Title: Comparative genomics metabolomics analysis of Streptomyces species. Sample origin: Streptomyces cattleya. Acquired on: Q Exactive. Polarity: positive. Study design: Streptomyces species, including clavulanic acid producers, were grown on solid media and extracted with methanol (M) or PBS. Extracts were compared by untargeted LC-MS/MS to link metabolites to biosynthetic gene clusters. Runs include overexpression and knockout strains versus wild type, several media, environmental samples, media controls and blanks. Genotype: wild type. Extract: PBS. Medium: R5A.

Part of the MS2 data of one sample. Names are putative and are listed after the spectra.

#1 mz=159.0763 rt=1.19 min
70.0658	7
72.0451	9 <C3H6NO+ loss of C3H5NO2>
83.0610	18 <C4H7N2+ loss of C2H4O3>
84.0449	9 <C4H6NO+ loss of C2H5NO2>
95.0608	3 <C5H7N2+ loss of CH2O2 + H2O>
96.0448	3 <C5H6NO+ loss of CH5NO2>
99.0557	2 <C4H7N2O+ loss of C2H4O2>
100.0397	2 <C4H6NO2+ loss of C2H5NO>
100.0761	1
113.0712	71 <C5H9N2O+ loss of CH2O2>
117.0660	5 <C4H9N2O2+ loss of C2H2O>
159.0764	100 <C6H11N2O3+ precursor>
#2 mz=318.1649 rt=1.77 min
70.0658	18 <C4H8N+>
72.0815	100 <C4H10N+>
74.0607	3
84.0450	14 <C4H6NO+>
84.0814	45 <C5H10N+>
98.0970	4
100.0762	5 <C5H10NO+>
102.0554	10 <C4H8NO2+>
112.0874	5 <C5H10N3+>
115.0871	3
116.0709	22 <C5H10NO2+>
129.1025	10 <C6H13N2O+>
130.0501	16 <C5H8NO3+>
130.0866	7 <C6H12NO2+>
143.1180	78 <C7H15N2O+>
144.1019	8 <C7H14NO2+>
147.1129	4
148.0605	54 <C5H10NO4+>
156.1021	12 <C8H14NO2+>
158.0926	23 <C6H12N3O2+>
171.1128	46 <C8H15N2O2+>
181.0971	8 <C9H13N2O2+>
188.0917	3
201.1238	4
217.1312	5
219.0975	22 <C8H15N2O5+ loss of C5H9NO>
219.1339	4
227.1023	3
#3 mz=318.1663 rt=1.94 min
70.0658	14 <C4H8N+>
72.0815	37 <C4H10N+>
84.0450	16 <C4H6NO+>
84.0814	15 <C5H10N+>
86.0970	8 <C5H12N+>
90.0556	22 <C3H8NO2+>
98.0969	9 <C6H12N+>
102.0553	9 <C4H8NO2+>
112.0873	17 <C5H10N3+>
116.0709	19 <C5H10NO2+>
129.1025	11 <C6H13N2O+>
130.0499	4 <C5H8NO3+>
130.0866	7 <C6H12NO2+>
136.0617	4
138.0915	7 <C8H12NO+>
144.1019	10 <C7H14NO2+>
147.0766	4 <C5H11N2O3+>
156.1022	5 <C8H14NO2+>
158.0925	100 <C6H12N3O2+>
158.1178	5 <C8H16NO2+>
175.1080	3
183.1130	40 <C9H15N2O2+>
201.1236	23 <C9H17N2O3+>
211.1079	10 <C10H15N2O3+>
229.1184	5 <C10H17N2O4+ loss of C3H7NO2>
256.1302	4
274.1474	3
318.1700	8 <C13H24N3O6+ precursor>
#4 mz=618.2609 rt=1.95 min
86.0970	100 <C5H12N+>
87.1002	20
106.8837	4
117.0552	4 <C5H9O3+>
132.1020	93 <C6H14NO2+>
133.1055	28
215.1384	5
521.1609	4
#5 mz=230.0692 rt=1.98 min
70.0659	3
108.0118	10 <C2H6NO2S+>
114.0553	40
120.0116	14 <C3H6NO2S+>
126.0221	29 <C2H8NO3S+>
138.0220	100 <C3H8NO3S+ loss of C3H8O3>
164.0376	15 <C5H10NO3S+ loss of CH6O3>
174.0331	3
184.0952	3
212.0586	8 <C6H14NO5S+ loss of H2O>
212.1279	4
230.0692	38 <C6H16NO6S+ precursor>
#6 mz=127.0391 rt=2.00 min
71.0498	4 <C4H7O+ loss of C2O2>
81.0341	44 <C5H5O+ loss of CH2O2>
85.0516	2
97.0288	2
99.0445	5 <C5H7O2+ loss of CO>
109.0287	84 <C6H5O2+ loss of H2O>
127.0392	100 <C6H7O3+ precursor>
#7 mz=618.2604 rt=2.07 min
85.0289	6 <C4H5O2+>
86.0970	100 <C5H12N+>
87.1004	26
97.0289	5 <C5H5O2+>
117.0548	5 <C5H9O3+>
132.1021	94 <C6H14NO2+>
133.1058	26
145.0500	3
307.1017	4
308.1056	6
393.0692	2
394.6877	2
#8 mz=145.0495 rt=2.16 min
71.0499	15 <C4H7O+ loss of C2H2O3>
81.0341	7 <C5H5O+ loss of CH2O2 + H2O>
83.0134	3
85.0290	5 <C4H5O2+ loss of C2H4O2>
99.0445	100 <C5H7O2+ loss of CH2O2>
127.0392	18 <C6H7O3+ loss of H2O>
145.0497	19 <C6H9O4+ precursor>
#9 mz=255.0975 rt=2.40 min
70.0659	3 <C4H8N+>
84.0813	3 <C5H10N+>
95.0610	3 <C5H7N2+>
109.0764	5 <C6H9N2+>
121.0758	2 <C7H9N2+>
123.0556	5 <C6H7N2O+>
125.0714	2 <C6H9N2O+>
126.0915	2 <C7H12NO+>
143.0815	2 <C6H11N2O2+>
147.0917	3 <C9H11N2+>
149.0710	3 <C8H9N2O+>
151.0867	5 <C8H11N2O+>
152.0703	2 <C8H10NO2+>
165.1385	9
167.0818	2 <C8H11N2O2+ loss of C3H4O3>
182.0686	3 <C8H10N2O3+•>
183.0766	7 <C8H11N2O3+ loss of C3H4O2>
193.0972	8 <C10H13N2O2+ loss of CH2O3>
195.1130	2
195.1327	2
196.1164	3
197.0557	2 <C8H9N2O4+ loss of C3H6O>
209.0921	14 <C10H13N2O3+ loss of CH2O2>
209.1271	2
211.1070	2
237.0876	4 <C11H13N2O4+ loss of H2O>
237.1234	6
255.0975	100 <C11H15N2O5+ precursor>
#10 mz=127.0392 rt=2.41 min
71.0498	4 <C4H7O+ loss of C2O2>
81.0341	39 <C5H5O+ loss of CH2O2>
85.0290	2
97.0288	2
99.0445	6 <C5H7O2+ loss of CO>
109.0287	78 <C6H5O2+ loss of H2O>
127.0391	100 <C6H7O3+ precursor>
#11 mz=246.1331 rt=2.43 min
70.0658	32 <C4H8N+>
71.0691	11
72.0815	34 <C4H10N+>
84.0450	44 <C4H6NO+>
84.0814	43 <C5H10N+>
86.0969	13 <C5H12N+>
90.0554	13 <C3H8NO2+>
100.0399	13 <C4H6NO2+>
101.0713	11
106.0867	49 <C4H12NO2+>
114.0552	13 <C5H8NO2+>
118.0865	31 <C5H12NO2+>
121.0844	11
125.0169	11
126.0552	47 <C6H8NO2+>
128.0708	20 <C6H10NO2+>
129.1024	22
130.0864	13 <C6H12NO2+>
143.0271	15
146.1176	100 <C7H16NO2+>
168.0655	13 <C8H10NO3+ loss of C3H10O2>
175.1082	19
182.0814	10 <C9H12NO3+ loss of C2H8O2>
186.0954	28
200.0919	25 <C9H14NO4+ loss of C2H6O>
200.1283	33 <C10H18NO3+ loss of CH2O2>
228.1240	15 <C11H18NO4+ loss of H2O>
246.1309	59
#12 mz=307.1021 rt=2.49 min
81.0341	5 <C5H5O+>
85.0290	100 <C4H5O2+>
97.0289	36 <C5H5O2+>
99.0445	24 <C5H7O2+>
109.0287	3
117.0549	85 <C5H9O3+>
122.0716	5
127.0392	34 <C6H7O3+>
144.0475	2
145.0496	8 <C6H9O4+>
152.0707	8
163.0603	4 <C6H11O5+>
164.0819	6
#13 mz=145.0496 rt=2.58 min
71.0498	19 <C4H7O+ loss of C2H2O3>
81.0341	9 <C5H5O+ loss of CH2O2 + H2O>
83.0133	4 <C4H3O2+ loss of C2H6O2>
85.0290	14 <C4H5O2+ loss of C2H4O2>
87.0082	2
97.0289	3
99.0445	100 <C5H7O2+ loss of CH2O2>
127.0392	25 <C6H7O3+ loss of H2O>
145.0503	41 <C6H9O4+ precursor>
#14 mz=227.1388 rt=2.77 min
70.0658	2
74.0607	3
82.0658	3
84.0450	8 <C4H6NO+>
84.0813	4 <C5H10N+>
87.0447	3
94.0657	2
97.0765	2
98.0605	2
102.0554	3
130.0500	3
139.0866	13 <C7H11N2O+ loss of C4H8O2>
141.0658	5 <C6H9N2O2+ loss of C5H10O>
163.0866	4 <C9H11N2O+ loss of C2H8O2>
181.0971	4
185.0921	100 <C8H13N2O3+ loss of C3H6>
209.0919	10
227.1367	5
#15 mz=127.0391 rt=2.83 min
71.0498	3 <C4H7O+ loss of C2O2>
81.0341	36 <C5H5O+ loss of CH2O2>
85.0515	2
99.0445	6 <C5H7O2+ loss of CO>
109.0288	74 <C6H5O2+ loss of H2O>
127.0392	100 <C6H7O3+ precursor>
#16 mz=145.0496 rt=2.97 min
71.0498	21 <C4H7O+ loss of C2H2O3>
81.0341	9 <C5H5O+ loss of CH2O2 + H2O>
83.0133	3
85.0290	7 <C4H5O2+ loss of C2H4O2>
99.0445	100 <C5H7O2+ loss of CH2O2>
127.0391	23 <C6H7O3+ loss of H2O>
145.0496	22 <C6H9O4+ precursor>
#17 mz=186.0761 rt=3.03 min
70.0658	15 <C4H8N+>
80.0500	6 <C5H6N+>
81.0340	7 <C5H5O+>
82.0658	7 <C5H8N+>
83.0497	9 <C5H7O+>
84.0450	29 <C4H6NO+>
84.0815	15 <C5H10N+>
85.0290	62 <C4H5O2+>
96.0449	19 <C5H6NO+ loss of C3H6O3>
97.0289	14 <C5H5O2+ loss of C3H7NO2>
98.0322	7
98.0605	25 <C5H8NO+ loss of C3H4O3>
99.0445	8 <C5H7O2+ loss of C3H5NO2>
109.0289	9 <C6H5O2+ loss of C2H7NO2>
112.0760	10 <C6H10NO+ loss of C2H2O3>
114.0552	100 <C5H8NO2+ loss of C3H4O2>
116.0708	6 <C5H10NO2+ loss of C3H2O2>
122.0585	10
126.0551	67 <C6H8NO2+ loss of C2H4O2>
127.0393	14 <C6H7O3+ loss of C2H5NO>
138.0550	83 <C7H8NO2+ loss of CH4O2>
140.0706	23 <C7H10NO2+ loss of CH2O2>
140.1070	17
140.1436	7
142.0215	7
144.0656	50 <C6H10NO3+ loss of C2H2O>
168.0653	20 <C8H10NO3+ loss of H2O>
186.0758	48 <C8H12NO4+ precursor>
#18 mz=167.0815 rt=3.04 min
70.0658	13 <C4H8N+ loss of C4H3NO2>
78.0346	4 <C5H4N+ loss of C3H7NO2>
79.0548	4 <C6H7+ loss of C2H4N2O2>
81.0705	4 <C6H9+ loss of C2H2N2O2>
83.0609	5 <C4H7N2+ loss of C4H4O2>
84.0449	4 <C4H6NO+ loss of C4H5NO>
93.0705	8 <C7H9+ loss of CH2N2O2>
96.0449	33 <C5H6NO+ loss of C3H5NO>
107.0859	6
111.0557	10 <C5H7N2O+ loss of C3H4O>
111.0919	4 <C6H11N2+ loss of C2O2>
114.0552	4 <C5H8NO2+ loss of C3H3N>
121.0653	7
121.0761	5 <C7H9N2+ loss of CH2O2>
121.0844	9
121.1014	4
124.0393	7 <C6H6NO2+ loss of C2H5N>
125.0600	4 <C7H9O2+ loss of CH2N2>
125.0711	31 <C6H9N2O+ loss of C2H2O>
126.0554	5 <C6H8NO2+ loss of C2H3N>
139.0501	15 <C6H7N2O2+ loss of C2H4>
139.0866	25 <C7H11N2O+ loss of CO>
143.9276	6
149.0596	5
149.0709	6 <C8H9N2O+ loss of H2O>
149.1074	10
150.0917	4
167.0814	100 <C8H11N2O2+ precursor>
#19 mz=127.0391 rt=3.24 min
71.0498	3 <C4H7O+ loss of C2O2>
81.0341	36 <C5H5O+ loss of CH2O2>
85.0515	2
99.0445	6 <C5H7O2+ loss of CO>
109.0287	77 <C6H5O2+ loss of H2O>
127.0391	100 <C6H7O3+ precursor>
#20 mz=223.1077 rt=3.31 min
70.0659	4 <C4H8N+>
80.0500	3 <C5H6N+>
81.0342	4 <C5H5O+>
84.0814	3 <C5H10N+>
85.0768	3
93.0704	2
96.0450	2
99.0922	2
106.0291	5 <C6H4NO+>
121.0649	2
122.0838	3
123.0556	79 <C6H7N2O+>
123.0918	5 <C7H11N2+>
124.0397	2
135.0916	6 <C8H11N2+ loss of C3H4O3>
136.0755	2
137.1074	2
149.1073	9 <C9H13N2+ loss of C2H2O3>
150.0914	15 <C9H12NO+ loss of C2H3NO2>
151.1230	28 <C9H15N2+ loss of C2O3>
155.0815	2
177.1022	6 <C10H13N2O+ loss of CH2O2>
178.0864	15 <C10H12NO2+ loss of CH3NO>
179.1174	5 <C10H15N2O+ loss of CO2>
205.0977	6 <C11H13N2O2+ loss of H2O>
223.1081	100 <C11H15N2O3+ precursor>
#21 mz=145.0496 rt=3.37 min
71.0499	18 <C4H7O+ loss of C2H2O3>
81.0341	9 <C5H5O+ loss of CH2O2 + H2O>
83.0134	3
85.0290	9 <C4H5O2+ loss of C2H4O2>
87.0083	2
99.0445	100 <C5H7O2+ loss of CH2O2>
127.0392	24 <C6H7O3+ loss of H2O>
145.0497	22 <C6H9O4+ precursor>
#22 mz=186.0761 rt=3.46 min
70.0659	6 <C4H8N+>
80.0501	4
81.0341	6 <C5H5O+>
84.0450	15 <C4H6NO+>
85.0290	23 <C4H5O2+>
96.0449	21 <C5H6NO+ loss of C3H6O3>
97.0289	9 <C5H5O2+ loss of C3H7NO2>
98.0322	3
98.0605	20 <C5H8NO+ loss of C3H4O3>
99.0446	6 <C5H7O2+ loss of C3H5NO2>
108.0447	3
109.0288	8 <C6H5O2+ loss of C2H7NO2>
112.0398	2
112.0760	14 <C6H10NO+ loss of C2H2O3>
114.0553	37 <C5H8NO2+ loss of C3H4O2>
116.0709	3
122.0602	3
124.0396	3
126.0552	45 <C6H8NO2+ loss of C2H4O2>
127.0392	12 <C6H7O3+ loss of C2H5NO>
138.0550	100 <C7H8NO2+ loss of CH4O2>
140.0707	32 <C7H10NO2+ loss of CH2O2>
140.1071	2
140.1265	4
140.1434	3
144.0656	50 <C6H10NO3+ loss of C2H2O>
168.0656	16 <C8H10NO3+ loss of H2O>
186.0761	29 <C8H12NO4+ precursor>

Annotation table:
1 (159.0763): [M+H]+ of 5-hydroxyectoine (C6H10N2O3); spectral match. CC1=NC(C(=O)O)C(O)CN1
2 (318.1649): Ion C13H24N3O6+, likely [M+H]+ of C13H23N3O6; structure open. Likely class: Polypeptides.
3 (318.1663): Ion C13H24N3O6+, likely [M+H]+ of C13H23N3O6; structure open.
4 (618.2609): Ion C24H44NO17+, likely [M+H]+ of C24H43NO17; structure open.
5 (230.0692): [M+H]+ of TES (C6H15NO6S); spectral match. OCC(CO)(CO)NCCS(=O)(=O)O
6 (127.0391): Composition C6H7O3+; not identified further.
7 (618.2604): Composition C24H44NO17+; not identified further.
8 (145.0495): Composition C6H9O4+; not identified further.
9 (255.0975): Composition C11H15N2O5+; not identified further.
10 (127.0392): Composition C6H7O3+; not identified further.
11 (246.1331): Ion C11H20NO5+, likely [M+H]+ of C11H19NO5; structure open.
12 (307.1021): Composition C12H19O9+; not identified further.
13 (145.0496): Composition C6H9O4+; not identified further.
14 (227.1388): Ion C11H19N2O3+, likely [M+H]+ of C11H18N2O3; structure open.
15 (127.0391): Composition C6H7O3+; not identified further.
16 (145.0496): Composition C6H9O4+; not identified further.
17 (186.0761): Composition C8H12NO4+; not identified further.
18 (167.0815): Composition C8H11N2O2+; not identified further.
19 (127.0391): Composition C6H7O3+; not identified further.
20 (223.1077): Composition C11H15N2O3+; not identified further.
21 (145.0496): Composition C6H9O4+; not identified further.
22 (186.0761): Composition C8H12NO4+; not identified further.
